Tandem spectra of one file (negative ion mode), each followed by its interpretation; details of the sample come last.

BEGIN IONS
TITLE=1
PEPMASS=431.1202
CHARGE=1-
137.0245 999 C7H5O3-
93.0347 643 C6H5O-
59.0139 117 C2H3O2-
125.0245 77 C6H5O3-
431.1180 75 precursor
111.0088 68 C5H3O3-
168.0069 64
89.0245 63 C3H5O3-
71.0140 40 C3H3O2-
149.9962 37
124.0168 36
101.0246 32
121.0296 29
149.0455 28
191.0569 26
END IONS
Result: C18H23O12-; most likely C18H24O12 as [M-H]-. No structure assigned. Estimated probability 0.97. CE 27.5.
Candidates for C18H24O12 [M-H]-, with the chance of each: O=C(OC1OC(COC2OCC(O)C(O)C2O)C(O)C(O)C1O)c1ccc(O)cc1 (in silico) (6%); O=C(O)c1ccc(OC2OC(COC3OCC(O)(CO)C3O)C(O)C(O)C2O)cc1 (4%); Apiosylglucosyl 4-hydroxybenzoate, O=C(OC1OC(COC2OCC(O)(CO)C2O)C(O)C(O)C1O)c1ccc(O)cc1 (4%); O=C(O)c1ccc(OC2OC(COC3OCC(O)C(O)C3O)C(O)C(O)C2O)cc1 (in silico) (3%); none of these (83%)

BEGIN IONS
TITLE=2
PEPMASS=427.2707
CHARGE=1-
59.0139 999 C2H3O2-
275.2032 47
171.1026 22
293.2123 22
END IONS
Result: The ion is C23H39O7-. Estimated probability 1.00. CE 27.5.

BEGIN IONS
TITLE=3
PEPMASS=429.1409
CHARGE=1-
145.0297 999 C9H5O2-
429.1405 440 precursor
117.0347 280 C8H5O-
163.0404 172 C9H7O3-
119.0503 166 C8H7O-
59.0139 76 C2H3O2-
161.0242 49 C9H5O3-
71.0139 45 C3H3O2-
89.0245 38
101.0245 32
85.0297 23
113.0246 20
END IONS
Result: C19H25O11-; most likely C19H26O11 as [M-H]-. No structure assigned. Estimated probability 1.00. CE 27.5.
Candidates for C19H26O11 [M-H]-, with the chance of each: O=C(C=Cc1ccc(O)cc1)OCC1OC(OCC(O)C(O)CO)C(O)C(O)C1O (in silico) (9%); O=C(C=Cc1ccc(O)cc1)OC1C(CO)OC(OCC(O)C(O)CO)C(O)C1O (in silico) (4%); none of these (87%)

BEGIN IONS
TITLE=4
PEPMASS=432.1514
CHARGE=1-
138.0562 999 C7H8NO2-
432.1524 128 precursor
123.0327 103 C6H5NO2-•
89.0245 71 C3H5O3-
59.0139 60 C2H3O2-
71.0138 43 C3H3O2-
191.0565 31
293.0886 29
125.0244 25
233.0668 25
END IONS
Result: The ion is C18H26NO11-. Estimated probability 1.00. CE 27.5.

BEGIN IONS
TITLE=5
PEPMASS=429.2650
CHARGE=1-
429.2651 999 precursor
221.0823 908 C12H13O4-
115.9209 410
222.0903 228 C12H14O4-•
151.0401 87 C8H7O3-
207.0659 71 C11H11O4-
235.0974 66 C13H15O4-
100.9337 50
180.0432 44
233.0818 43 C13H13O4-
111.0454 28
203.0717 25
116.9284 22
END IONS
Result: C26H37O5-; most likely C26H38O5 as [M-H]-. No structure assigned. Estimated probability 0.95. CE 27.5.
Candidates for C26H38O5 [M-H]-, with the chance of each: C=C(C)C1CCC(C)(O)C1CC1=C(O)C(C)(CC=C(C)C)C(=O)C(C(=O)C(C)C)=C1O (18%); CC(C)=CCC1(C)C(=O)C(C(=O)C(C)C)=C(O)C2=C1OC(C)(C)C1CCC(C)(O)C1C2 (12%); C=C(C)C1CCC(C)(O)C(C2=C(O)C(C)(CC=C(C)C)C(=O)C(C(=O)C(C)C)=C2O)C1 (8%); C=C(C)C1CC(CC2=C(O)C(C)(CC=C(C)C)C(=O)C(C(=O)C(C)C)=C2O)C(C)(O)C1 (4%); none of these (58%)

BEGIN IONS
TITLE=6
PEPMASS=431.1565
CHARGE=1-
59.0139 999 C2H3O2-
89.0245 920 C3H5O3-
431.1570 755 precursor
71.0139 563 C3H3O2-
99.0088 439 C4H3O3-
149.0458 289 C5H9O5-
101.0244 243 C4H5O3-
73.0296 226 C3H5O2-
191.0568 189 C7H11O6-
111.0087 177
131.0355 144 C5H7O4-
119.0502 134 C8H7O-
125.0249 129 C6H5O3-
85.0296 116 C4H5O2-
113.0247 89 C5H5O3-
82.9545 71
119.0353 36 C4H7O4-
72.9933 29
293.0883 27
161.0457 23 C6H9O5-
58.0061 21
87.0092 21 C3H3O3-
83.0141 20 C4H3O2-
93.0347 20
END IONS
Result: Putatively osmanthuside H (C19H28O11, [M-H]-): OCC1(O)COC(OCC2OC(OCCc3ccc(O)cc3)C(O)C(O)C2O)C1O The spectrum does not separate it from Darendoside A (OCC1OC(OCCc2ccc(O)cc2)C(OC2OCC(O)(CO)C2O)C(O)C1O). Class: Organooxygen compounds. CE 27.5.

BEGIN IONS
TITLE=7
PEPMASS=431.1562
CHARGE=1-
89.0245 999 C3H5O3-
59.0139 838 C2H3O2-
431.1596 577 precursor
71.0138 537 C3H3O2-
101.0244 371 C4H5O3-
99.0088 360 C4H3O3-
149.0458 347 C5H9O5-
73.0295 235 C3H5O2-
119.0502 165 C8H7O-
191.0565 139 C7H11O6-
137.0246 138
131.0347 104 C5H7O4-
93.0345 97
113.0246 97 C5H5O3-
85.0297 95 C4H5O2-
152.0120 75
108.0222 68
109.0298 60
88.9883 52
161.0459 49 C6H9O5-
119.0356 48 C4H7O4-
299.1157 45
153.0200 29
125.0247 24 C6H5O3-
END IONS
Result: C19H28O11, seen as [M-H]-. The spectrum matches osmanthuside H, OCC1(O)COC(OCC2OC(OCCc3ccc(O)cc3)C(O)C(O)C2O)C1O (MSI level 2). Could also be Darendoside A (OCC1OC(OCCc2ccc(O)cc2)C(OC2OCC(O)(CO)C2O)C(O)C1O). Belongs to Organic oxygen compounds / Organooxygen compounds. CE 27.5.

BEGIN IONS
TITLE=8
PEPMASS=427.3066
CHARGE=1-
313.2388 999 C18H33O4-
59.0138 180 C2H3O2-
427.3101 162 precursor
295.2284 93 C18H31O3-
367.1370 81
171.1028 75 C9H15O3-
131.0713 72 C6H11O3-
113.0609 30
155.1083 26
245.0259 26
205.9154 20
END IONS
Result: C24H43O6-; most likely C24H44O6 as [M-H]-. No structure assigned. Estimated probability 0.99. CE 27.5.
Candidates for C24H44O6 [M-H]-, with the chance of each: CCCCCC=CCC(O)C(O)CCCCCCCC(=O)OC(CCC)CC(=O)O (in silico) (11%); none of these (89%)

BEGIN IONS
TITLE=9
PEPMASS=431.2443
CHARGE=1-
145.0296 999 C9H5O2-
119.0503 407 C8H7O-
431.2447 273 precursor
117.0347 256 C8H5O-
163.0402 208 C9H7O3-
285.2076 99 C16H29O4-
152.9960 94
78.9591 61
267.1965 26
121.0295 22
END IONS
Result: C25H35O6-; most likely C25H36O6 as [M-H]-. No structure assigned. Estimated probability 0.98. CE 27.5.

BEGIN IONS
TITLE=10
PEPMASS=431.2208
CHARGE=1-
152.9961 999 C3H6O5P-
78.9592 834 O3P-
431.2202 128 precursor
96.9698 80 H2O4P-
145.0299 63 C9H5O2-
59.0138 40 C2H3O2-
END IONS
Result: Lipid LPA 18:3 (C21H37O7P, [M-H]-); chains and positions are not fixed. Estimated probability 0.97. CE 27.5.

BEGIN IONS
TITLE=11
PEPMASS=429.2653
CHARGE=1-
221.0823 999 C12H13O4-
429.2654 926 precursor
222.0899 159 C12H14O4-•
235.0976 137 C13H15O4-
233.0822 134 C13H13O4-
151.0403 114 C8H7O3-
111.0453 94 C6H7O2-
207.0666 93 C11H11O4-
208.0740 64
203.0713 49 C12H11O3-
193.0870 36
247.0980 32
360.1942 32
123.0453 26
180.0430 26
193.0507 26
END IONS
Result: C26H37O5-; most likely C26H38O5 as [M-H]-. No structure assigned. Estimated probability 0.99. CE 27.5.
Candidates for C26H38O5 [M-H]-, with the chance of each: C=C(C)C1CCC(C)(O)C1CC1=C(O)C(C)(CC=C(C)C)C(=O)C(C(=O)C(C)C)=C1O (18%); CC(C)=CCC1(C)C(=O)C(C(=O)C(C)C)=C(O)C2=C1OC(C)(C)C1CCC(C)(O)C1C2 (12%); C=C(C)C1CCC(C)(O)C(C2=C(O)C(C)(CC=C(C)C)C(=O)C(C(=O)C(C)C)=C2O)C1 (8%); C=C(C)C1CC(CC2=C(O)C(C)(CC=C(C)C)C(=O)C(C(=O)C(C)C)=C2O)C(C)(O)C1 (4%); none of these (58%)

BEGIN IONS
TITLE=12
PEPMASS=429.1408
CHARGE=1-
167.0351 999 C8H7O4-
152.0117 744 C7H4O4-•
108.0218 489 C6H4O2-•
123.0453 258 C7H7O2-
429.1418 110 precursor
59.0138 71 C2H3O2-
147.0452 66 C9H7O2-
191.0560 62 C7H11O6-
191.0355 50 C10H7O4-
137.0245 41 C7H5O3-
93.0347 37
71.0140 33
160.0160 21
END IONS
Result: C19H25O11-; most likely C19H26O11 as [M-H]-. No structure assigned. Likely class: Tannins. Estimated probability 0.91. CE 27.5.

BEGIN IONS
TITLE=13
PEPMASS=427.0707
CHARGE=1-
209.0280 999 C10H9O3S-
135.0453 448 C8H7O2-
163.0402 327 C9H7O3-
427.0721 282 precursor
253.0177 223 C11H9O5S-
175.0402 201 C10H7O3-
191.0175 144 C10H7O2S-
191.0558 56 C7H11O6-
161.0244 51 C9H5O3-
147.0459 44 C9H7O2-
173.0453 28
181.0331 28
229.0151 27
93.0344 24
59.0137 20
85.0295 20
111.0452 20
END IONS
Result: C18H19O10S-; most likely C18H20O10S as [M-H]-. No structure assigned. Likely class: Organooxygen compounds. Estimated probability 0.91. CE 27.5.

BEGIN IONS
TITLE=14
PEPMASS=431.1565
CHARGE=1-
59.0139 999 C2H3O2-
209.0826 164 C11H13O4-
179.0354 91
194.0589 77
161.0248 44
176.0481 43
END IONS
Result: [M+CH3COO]- of Syringin (C17H24O9); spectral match. COc1cc(C=CCO)cc(OC)c1OC1OC(CO)C(O)C(O)C1O Stereochemistry is not determined. Class: Organic oxygen compounds > Organooxygen compounds. CE 27.5.

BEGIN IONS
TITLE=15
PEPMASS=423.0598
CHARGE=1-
96.9601 999 HO4S-
78.9590 60
59.0139 41 C2H3O2-
79.9574 20
END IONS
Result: C15H19O12S-; most likely C15H20O12S as [M-H]-. No structure assigned. Estimated probability 0.93. CE 27.5.

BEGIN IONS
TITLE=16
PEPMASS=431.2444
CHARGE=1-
145.0297 999 C9H5O2-
119.0503 399 C8H7O-
431.2448 272 precursor
117.0348 245 C8H5O-
163.0403 208 C9H7O3-
285.2076 112 C16H29O4-
121.0294 24
267.1964 23
152.9960 20
END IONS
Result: C25H35O6-; most likely C25H36O6 as [M-H]-. No structure assigned. Estimated probability 0.98. CE 27.5.

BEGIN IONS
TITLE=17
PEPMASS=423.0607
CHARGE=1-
119.0503 999 C8H7O-
423.0609 665 precursor
163.0402 339 C9H7O3-
199.0073 239 C8H7O4S-
135.0453 171 C8H7O2-
215.0027 156 C8H7O5S-
181.0508 145 C9H9O4-
59.0139 91 C2H3O2-
79.9574 77
261.0071 73 C9H9O7S-
116.9287 57
98.9560 54
96.9601 53 HO4S-
71.0137 47 C3H3O2-
343.1035 38
101.0245 34
89.0246 32
END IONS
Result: C15H19O12S-; most likely C15H20O12S as [M-H]-. No structure assigned. Estimated probability 0.99. CE 27.5.
Candidates for C15H20O12S [M-H]-, with the chance of each: O=C(O)C(Cc1ccc(OS(=O)(=O)O)cc1)OC1OC(CO)C(O)C(O)C1O (in silico) (10%); O=C(OC1OC(CO)C(O)C(O)C1O)C(O)Cc1ccc(OS(=O)(=O)O)cc1 (in silico) (6%); none of these (84%)

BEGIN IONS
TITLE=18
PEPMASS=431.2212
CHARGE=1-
152.9960 999 C3H6O5P-
78.9590 634 O3P-
145.0297 161 C9H5O2-
119.0501 70 C8H7O-
96.9697 66 H2O4P-
431.2210 63 precursor
117.0347 43 C8H5O-
163.0399 33
171.0066 31
285.2079 27
150.9806 24
END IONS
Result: Lipid LPA 18:3 (C21H37O7P, [M-H]-); chains and positions are not fixed. Estimated probability 0.96. CE 27.5.

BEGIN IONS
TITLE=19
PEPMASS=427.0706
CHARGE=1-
209.0280 999 C10H9O3S-
135.0453 388 C8H7O2-
253.0179 331 C11H9O5S-
163.0401 256 C9H7O3-
175.0400 172 C10H7O3-
427.0713 150 precursor
173.0457 111 C7H9O5-
191.0177 109 C10H7O2S-
93.0345 68 C6H5O-
191.0559 56 C7H11O6-
161.0247 44 C9H5O3-
147.0454 35
181.0332 25
END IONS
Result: C18H19O10S-; most likely C18H20O10S as [M-H]-. No structure assigned. Likely class: Organooxygen compounds. Estimated probability 0.90. CE 27.5.

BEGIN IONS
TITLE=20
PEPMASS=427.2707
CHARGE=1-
59.0139 999 C2H3O2-
275.2032 47
171.1026 22
293.2123 22
END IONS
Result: The ion is C23H39O7-. Estimated probability 1.00. CE 27.5.

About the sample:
Source given for the study: Crataegus pinnatifida
Acquired on: Q Exactive
Data set: Reference metabolome of Crataegus pinnatifida, several tissues, redundant spectra removed
